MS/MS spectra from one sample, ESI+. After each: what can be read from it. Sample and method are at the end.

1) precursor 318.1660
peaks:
- [56.050, 4.7, "C3H6N+"]
- [60.045, 4.6, "C2H6NO+"]
- [69.070, 4.6, "C5H9+"]
- [70.065, 21.6, "C4H8N+"]
- [72.081, 33.6, "C4H10N+"]
- [74.060, 7.7, "C3H8NO+"]
- [84.045, 9.3, "C4H6NO+"]
- [84.081, 9.4, "C5H10N+"]
- [86.097, 94.8, "C5H12N+"]
- [87.100, 6.1]
- [88.039, 7.7, "C3H6NO2+"]
- [102.055, 29.2, "C4H8NO2+"]
- [110.072, 6.3, "C5H8N3+"]
- [116.071, 6.8, "C5H10NO2+"]
- [120.081, 21.3, "C8H10N+"]
- [129.103, 7.3, "C6H13N2O+"]
- [132.102, 24.5, "C6H14NO2+"]
- [136.076, 4.4, "C8H10NO+"]
- [141.066, 17.5, "C6H9N2O2+"]
- [143.118, 14.3, "C7H15N2O+"]
- [147.113, 5.1, "C6H15N2O2+"]
- [150.059, 10.4]
- [155.118, 9.7, "C8H15N2O+"]
- [156.102, 14.7, "C8H14NO2+"]
- [157.134, 4.9, "C8H17N2O+"]
- [159.076, 17.1, "C6H11N2O3+"]
- [169.061, 5.6, "C7H9N2O3+"]
- [170.118, 21.2, "C9H16NO2+"]
- [171.113, 9.4, "C8H15N2O2+"]
- [184.074, 20.9, "C9H12O4+•"]
- [187.072, 8.7, "C7H11N2O4+"]
- [189.124, 9.1, "C8H17N2O3+"]
- [215.139, 100.0, "C10H19N2O3+"]
- [216.143, 12.9]
- [221.095, 8.4]
- [243.134, 7.2, "C11H19N2O4+"]
Annotation?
Likely formula C13H23N3O6 ([M+H]+, ion C13H24N3O6+). Eluted at 1.1 min.

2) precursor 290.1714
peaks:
- [56.050, 9.4, "C3H6N+"]
- [70.065, 14.9, "C4H8N+"]
- [72.081, 12.2, "C4H10N+"]
- [74.060, 100.0, "C3H8NO+"]
- [84.045, 21.1, "C4H6NO+"]
- [84.081, 9.1, "C5H10N+"]
- [84.960, 7.5]
- [86.060, 8.7, "C4H8NO+"]
- [86.097, 88.2, "C5H12N+"]
- [87.055, 4.3, "C3H7N2O+"]
- [87.100, 5.4]
- [110.072, 5.8, "C5H8N3+"]
- [113.071, 8.5, "C5H9N2O+"]
- [120.081, 27.0, "C8H10N+"]
- [129.103, 6.7, "C6H13N2O+"]
- [130.087, 4.7, "C6H12NO2+"]
- [131.082, 50.4, "C5H11N2O2+"]
- [132.066, 9.8, "C5H10NO3+"]
- [132.102, 48.1, "C6H14NO2+"]
- [136.076, 11.2, "C8H10NO+"]
- [143.118, 32.4, "C7H15N2O+"]
- [144.122, 4.4]
- [147.113, 5.7, "C6H15N2O2+"]
- [159.077, 67.1, "C6H11N2O3+"]
- [171.113, 6.1, "C8H15N2O2+"]
- [173.129, 7.0, "C8H17N2O2+"]
- [175.119, 5.2]
- [189.124, 46.9, "C8H17N2O3+"]
- [190.127, 4.7]
- [192.911, 9.9]
- [245.150, 6.7, "C11H21N2O4+"]
- [248.901, 10.3]
- [251.137, 5.7]
- [262.059, 6.9]
- [266.911, 4.8]
- [290.171, 7.0, "precursor"]
What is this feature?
Likely formula C12H23N3O5 ([M+H]+, ion C12H24N3O5+). Eluted at 1.1 min.
Structure candidates for C12H23N3O5 [M+H]+, most likely first: 0.29 Thr-Gly-Leu, CC(C)CC(NC(=O)CNC(=O)C(N)C(C)O)C(=O)O; 0.13 Thr-Gly-Ile, CCC(C)C(NC(=O)CNC(=O)C(N)C(C)O)C(=O)O; 0.58 something else

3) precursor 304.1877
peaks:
- [55.055, 6.0, "C4H7+"]
- [56.050, 4.8, "C3H6N+"]
- [60.045, 11.9, "C2H6NO+"]
- [70.065, 14.7, "C4H8N+"]
- [72.081, 100.0, "C4H10N+"]
- [74.060, 17.4, "C3H8NO+"]
- [84.081, 11.8, "C5H10N+"]
- [84.960, 5.5]
- [85.029, 5.9, "C4H5O2+"]
- [86.097, 38.8, "C5H12N+"]
- [88.076, 7.2, "C4H10NO+"]
- [90.977, 5.1]
- [100.076, 11.5, "C5H10NO+"]
- [101.071, 4.6, "C4H9N2O+"]
- [110.071, 8.1, "C5H8N3+"]
- [113.071, 11.8, "C5H9N2O+"]
- [116.071, 4.9, "C5H10NO2+"]
- [118.087, 20.3, "C5H12NO2+"]
- [120.066, 9.9, "C4H10NO3+"]
- [120.081, 4.6, "C8H10N+"]
- [129.103, 6.2, "C6H13N2O+"]
- [130.087, 4.9, "C6H12NO2+"]
- [132.102, 7.0, "C6H14NO2+"]
- [136.076, 10.0, "C8H10NO+"]
- [145.097, 20.4, "C6H13N2O2+"]
- [147.113, 4.5, "C6H15N2O2+"]
- [159.113, 39.1, "C7H15N2O2+"]
- [161.075, 5.4]
- [173.092, 23.2, "C7H13N2O3+"]
- [187.108, 29.8, "C8H15N2O3+"]
- [187.145, 6.1, "C9H19N2O2+"]
- [205.119, 47.9, "C8H17N2O4+"]
- [226.894, 4.7]
- [244.028, 4.6]
- [253.880, 7.8]
- [264.874, 5.0]
Which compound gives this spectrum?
Likely formula C13H25N3O5 ([M+H]+, ion C13H26N3O5+). Eluted at 1.3 min.
Structure candidates for C13H25N3O5 [M+H]+, most likely first: 0.24 Val-Ser-Val, CC(C)C(N)C(=O)NC(CO)C(=O)NC(C(=O)O)C(C)C; 0.76 something else

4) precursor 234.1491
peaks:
- [57.034, 2.4, "C3H5O+"]
- [59.050, 4.4, "C3H7O+"]
- [86.097, 2.4, "C5H12N+"]
- [93.070, 2.1, "C7H9+"]
- [120.081, 2.4, "C8H10N+"]
- [121.102, 1.9, "C9H13+"]
- [137.084, 3.8, "C8H11NO+•"]
- [148.076, 18.4, "C9H10NO+"]
- [149.080, 2.2]
- [150.092, 4.4, "C9H12NO+"]
- [152.947, 2.4]
- [159.065, 29.2]
- [161.084, 2.0]
- [162.091, 2.7, "C10H12NO+"]
- [163.099, 2.4]
- [164.107, 2.6, "C10H14NO+"]
- [165.091, 3.5, "C10H13O2+"]
- [170.958, 3.0]
- [176.107, 18.3, "C11H14NO+"]
- [177.111, 2.4]
- [178.087, 4.8, "C10H12NO2+"]
- [178.123, 1.1]
- [188.108, 6.4, "C12H14NO+"]
- [190.123, 2.4, "C12H16NO+"]
- [191.131, 1.9]
- [192.103, 2.4, "C11H14NO2+"]
- [192.139, 22.7, "C12H18NO+"]
- [193.143, 2.5]
- [193.931, 3.9]
- [199.097, 1.8]
- [201.115, 4.0, "C13H15NO+•"]
- [204.103, 2.8, "C12H14NO2+"]
- [211.941, 3.1]
- [216.139, 32.2, "C14H18NO+"]
- [217.142, 4.6]
- [234.149, 100.0, "precursor"]
Annotation?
Ion formula C14H20NO2+; adduct and structure open. Eluted at 2.1 min.

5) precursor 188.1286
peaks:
- [55.055, 5.6, "C4H7+"]
- [72.081, 31.7, "C4H10N+"]
- [82.065, 9.3, "C5H8N+"]
- [83.049, 5.6, "C5H7O+"]
- [83.086, 12.1, "C6H11+"]
- [84.044, 19.3, "C4H6NO+"]
- [84.081, 14.4, "C5H10N+"]
- [84.960, 24.6]
- [86.097, 35.6, "C5H12N+"]
- [88.022, 20.6]
- [88.953, 29.4]
- [93.070, 5.6, "C7H9+"]
- [95.086, 11.9, "C7H11+"]
- [100.076, 9.9, "C5H10NO+"]
- [110.060, 18.3, "C6H8NO+"]
- [110.097, 42.8, "C7H12N+"]
- [118.086, 9.5, "C5H12NO2+"]
- [121.966, 56.6]
- [128.071, 11.0, "C6H10NO2+"]
- [129.055, 11.7, "C6H9O3+"]
- [130.050, 9.1, "C5H8NO3+"]
- [138.092, 100.0, "C8H12NO+"]
- [139.095, 10.7]
- [140.108, 14.5, "C8H14NO+"]
- [142.087, 8.9, "C7H12NO2+"]
- [143.118, 9.8]
- [144.982, 10.5]
- [146.060, 9.0]
- [148.040, 12.7]
- [156.102, 40.6, "C8H14NO2+"]
- [162.055, 9.9]
- [165.982, 16.0]
- [166.981, 10.8]
- [166.988, 9.8]
- [170.082, 6.7]
- [170.118, 59.9, "C9H16NO2+"]
Which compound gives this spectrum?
Likely formula C9H17NO3 ([M+H]+, ion C9H18NO3+). Eluted at 1.9 min.

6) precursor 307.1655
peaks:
- [124.076, 3.4]
- [126.022, 3.6]
- [126.092, 4.7, "C7H12NO+"]
- [136.076, 12.4, "C8H10NO+"]
- [138.092, 28.9, "C8H12NO+"]
- [152.071, 16.4, "C8H10NO2+"]
- [164.071, 100.0, "C9H10NO2+"]
- [165.074, 10.7]
- [170.081, 5.3, "C8H12NO3+"]
- [182.082, 23.7, "C9H12NO3+"]
- [307.166, 3.8, "precursor"]
Best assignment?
Ion formula C16H23N2O4+; adduct and structure open. Eluted at 2.5 min.

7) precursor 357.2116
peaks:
- [69.070, 5.1, "C5H9+"]
- [70.066, 100.0, "C4H8N+"]
- [72.081, 35.4, "C4H10N+"]
- [84.045, 14.2, "C4H6NO+"]
- [84.081, 14.3, "C5H10N+"]
- [86.097, 96.9, "C5H12N+"]
- [95.085, 6.3, "C7H11+"]
- [101.071, 3.3]
- [102.055, 6.0, "C4H8NO2+"]
- [110.072, 11.8, "C5H8N3+"]
- [114.055, 5.8, "C5H8NO2+"]
- [116.071, 19.3, "C5H10NO2+"]
- [129.103, 14.3, "C6H13N2O+"]
- [130.087, 7.2, "C6H12NO2+"]
- [132.102, 16.6, "C6H14NO2+"]
- [133.061, 13.6, "C4H9N2O3+"]
- [135.117, 7.2, "C10H15+"]
- [141.103, 27.3, "C7H13N2O+"]
- [147.113, 7.6, "C6H15N2O2+"]
- [151.039, 5.3, "C8H7O3+"]
- [155.082, 6.6, "C7H11N2O2+"]
- [169.098, 14.2, "C8H13N2O2+"]
- [173.093, 6.0, "C7H13N2O3+"]
- [179.034, 9.1, "C9H7O4+"]
- [181.097, 12.0, "C9H13N2O2+"]
- [185.166, 5.9, "C10H21N2O+"]
- [187.108, 14.3, "C8H15N2O3+"]
- [199.181, 8.8, "C11H23N2O+"]
- [209.093, 15.9, "C10H13N2O3+"]
- [213.087, 7.6, "C9H13N2O4+"]
- [215.139, 7.6, "C10H19N2O3+"]
- [229.155, 6.5, "C11H21N2O3+"]
- [230.114, 31.2, "C9H16N3O4+"]
- [243.134, 5.9, "C11H19N2O4+"]
- [245.113, 7.6, "C10H17N2O5+"]
- [312.156, 12.5, "C14H22N3O5+"]
Annotation?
Likely formula C16H28N4O5 ([M+H]+, ion C16H29N4O5+). Eluted at 1.2 min.

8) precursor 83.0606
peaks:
- [52.076, 4.5]
- [52.970, 4.9]
- [55.055, 6.5]
- [56.050, 100.0, "C3H6N+"]
- [56.911, 4.8]
- [57.070, 7.0]
- [59.050, 29.5]
- [62.941, 4.6]
- [66.026, 4.9]
- [67.062, 5.1]
- [71.029, 18.8]
- [74.097, 36.9]
- [76.985, 4.9]
- [83.061, 63.3, "precursor"]
Best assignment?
Likely formula C4H6N2 ([M+H]+, ion C4H7N2+). Eluted at 1.7 min.
Structure candidates for C4H6N2 [M+H]+, most likely first: 0.30 Fomepizole, Cc1cn[nH]c1; 0.06 4-methylimidazole, Cc1cnc[nH]1; 0.64 something else

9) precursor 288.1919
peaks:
- [70.065, 7.0, "C4H8N+"]
- [72.081, 23.5, "C4H10N+"]
- [75.056, 14.3, "C2H7N2O+"]
- [84.081, 3.6]
- [86.097, 51.8, "C5H12N+"]
- [87.100, 3.3]
- [118.087, 8.6, "C5H12NO2+"]
- [120.081, 3.1]
- [129.103, 32.7, "C6H13N2O+"]
- [130.087, 3.3]
- [132.102, 5.5, "C6H14NO2+"]
- [143.118, 100.0, "C7H15N2O+"]
- [144.122, 7.8]
- [157.097, 6.4, "C7H13N2O2+"]
- [157.134, 3.3]
- [171.113, 17.5, "C8H15N2O2+"]
Best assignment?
Likely formula C13H25N3O4 ([M+H]+, ion C13H26N3O4+). Eluted at 1.6 min.
Structure candidates for C13H25N3O4 [M+H]+, most likely first: 0.23 Gly-Ile-Val, CCC(C)C(NC(=O)CN)C(=O)NC(C(=O)O)C(C)C; 0.07 Gly-Leu-Val, CC(C)CC(NC(=O)CN)C(=O)NC(C(=O)O)C(C)C; 0.70 something else

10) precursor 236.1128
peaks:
- [57.034, 10.8, "C3H5O+"]
- [86.097, 8.1]
- [109.101, 6.9, "C8H13+"]
- [112.040, 24.8]
- [120.081, 5.2]
- [124.076, 100.0]
- [126.092, 12.5]
- [133.076, 17.3]
- [138.092, 6.9]
- [151.063, 11.6, "C8H9NO2+•"]
- [155.107, 5.2]
- [159.065, 91.1, "C7H11O4+"]
- [160.069, 8.7]
- [172.953, 6.2]
- [172.978, 20.1]
- [190.989, 6.2]
- [191.082, 9.3]
- [192.102, 7.4]
- [217.097, 12.8]
- [218.154, 8.4]
- [236.111, 10.5, "precursor"]
What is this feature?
Ion formula C9H18NO6+; adduct and structure open. Eluted at 2.4 min.

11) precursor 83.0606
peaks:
- [53.003, 9.4]
- [54.989, 4.8]
- [55.055, 12.8]
- [56.050, 100.0, "C3H6N+"]
- [59.050, 36.5]
- [60.045, 5.2]
- [61.029, 11.2]
- [65.893, 5.1]
- [66.903, 4.6]
- [67.055, 5.4]
- [71.029, 5.5]
- [71.093, 5.2]
- [74.097, 11.7]
- [80.035, 6.9]
- [83.061, 69.3, "precursor"]
Identity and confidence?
Likely formula C4H6N2 ([M+H]+, ion C4H7N2+). Eluted at 1.5 min.
Structure candidates for C4H6N2 [M+H]+, most likely first: 0.31 Fomepizole, Cc1cn[nH]c1; 0.06 4-methylimidazole, Cc1cnc[nH]1; 0.63 something else

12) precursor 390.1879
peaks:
- [70.065, 38.9, "C4H8N+"]
- [71.086, 5.0, "C5H11+"]
- [72.081, 33.6, "C4H10N+"]
- [84.045, 13.9, "C4H6NO+"]
- [84.081, 6.8, "C5H10N+"]
- [86.097, 100.0, "C5H12N+"]
- [102.055, 29.2, "C4H8NO2+"]
- [104.053, 7.4]
- [110.072, 8.6, "C5H8N3+"]
- [116.071, 12.7, "C5H10NO2+"]
- [120.081, 12.8, "C8H10N+"]
- [129.103, 7.7, "C6H13N2O+"]
- [131.118, 5.6, "C6H15N2O+"]
- [132.102, 6.1, "C6H14NO2+"]
- [136.076, 11.3, "C8H10NO+"]
- [143.118, 6.5, "C7H15N2O+"]
- [149.024, 29.7, "C8H5O3+"]
- [150.059, 7.9]
- [159.117, 5.0, "C12H15+"]
- [167.082, 6.1, "C8H11N2O2+"]
- [171.113, 5.0, "C8H15N2O2+"]
- [181.061, 14.2, "C8H9N2O3+"]
- [185.165, 7.8, "C10H21N2O+"]
- [187.108, 19.3, "C8H15N2O3+"]
- [188.071, 10.1, "C11H10NO2+"]
- [197.129, 6.7, "C10H17N2O2+"]
- [205.098, 6.0, "C11H13N2O2+"]
- [213.088, 5.6, "C9H13N2O4+"]
- [215.139, 15.5, "C10H19N2O3+"]
- [231.098, 30.9, "C9H15N2O5+"]
- [243.134, 15.1, "C11H19N2O4+"]
- [259.093, 13.6, "C10H15N2O6+"]
- [261.091, 7.0]
- [309.259, 5.2]
- [355.263, 15.4]
- [372.223, 4.7]
Annotation?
Likely formula C16H27N3O8 ([M+H]+, ion C16H28N3O8+). Eluted at 1.8 min.

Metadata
Sample origin: Mus musculus
Mass spectrometer: Q-Exactive
Run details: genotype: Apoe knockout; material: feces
Dataset: ApoEKO IHC mousegut
